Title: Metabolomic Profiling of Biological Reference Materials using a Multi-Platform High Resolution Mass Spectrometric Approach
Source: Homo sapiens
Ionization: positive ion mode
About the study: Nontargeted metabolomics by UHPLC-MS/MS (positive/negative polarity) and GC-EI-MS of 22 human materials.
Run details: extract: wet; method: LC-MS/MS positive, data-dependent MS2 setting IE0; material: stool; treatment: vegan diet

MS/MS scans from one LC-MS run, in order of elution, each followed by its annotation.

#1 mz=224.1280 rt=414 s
Large [25-100%]	224.1278 [precursor]
Medium [5-25%]	101.0597 [C5H9O2+], 124.0757 [C7H10NO+]
Small [0-5%]	55.0545 [C4H7+], 60.0810 [C3H10N+], 83.0492 [C5H7O+], 106.0650 [C7H8N+], 116.9660, 123.0438 [C7H7O2+], 139.9818, 156.9972, 165.0545 [C9H9O3+ loss of C3H9N], 178.0498, 178.0854 [C10H12NO2+ loss of C2H6O], 197.0286, 199.0443, 201.0595, 206.0812
What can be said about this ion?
Composition C12H18NO3+; not identified further. Estimated probability 1.00.

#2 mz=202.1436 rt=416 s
Large [25-100%]	144.1019 [C7H14NO2+ loss of C3H6O], 184.1332 [C10H18NO2+ loss of H2O], 202.1436 [precursor]
Medium [5-25%]	84.0807 [C5H10N+], 98.0965 [C6H12N+], 100.0757 [C5H10NO+], 101.0599 [C5H9O2+], 102.0913 [C5H12NO+], 128.0704 [C6H10NO2+ loss of C4H10O], 156.0659, 166.1235 [C10H16NO+ loss of 2 H2O]
Small [0-5%]	55.0546 [C4H7+], 142.0862 [C7H12NO2+ loss of C3H8O], 156.1016 [C8H14NO2+ loss of C2H6O], 156.1382 [C9H18NO+ loss of CH2O2], 174.0911, 184.0599, 184.0964
Identity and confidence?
C10H20NO3+; most likely C10H19NO3 as [M+H]+. No structure assigned. Estimated probability 0.79.
Ranked candidates for C10H19NO3 [M+H]+: CC(=O)CC(C)NC(C(=O)O)C(C)C, p=0.31; CC(=O)CC(C)NCCCCC(=O)O (in silico), p=0.03; none of these, p=0.66

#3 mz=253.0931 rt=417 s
Large [25-100%]	137.0459 [C5H5N4O+]
Medium [5-25%]	101.0597 [C5H9O2+], 153.1022 [C8H13N2O+ loss of C2N2O3], 161.0709 [C9H9N2O+ loss of CH4N2O3], 172.0392, 207.0766
Small [0-5%]	55.0546 [C4H7+], 83.0490, 117.0545, 118.0650, 207.1110, 235.0704
Which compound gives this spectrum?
C10H13N4O4+; most likely C10H12N4O4 as [M+H]+. No structure assigned. Estimated probability 1.00.
Ranked candidates for C10H12N4O4 [M+H]+: Deoxyinosine, O=c1[nH]cnc2c1ncn2C1CC(O)C(CO)O1, p=0.17; none of these, p=0.83
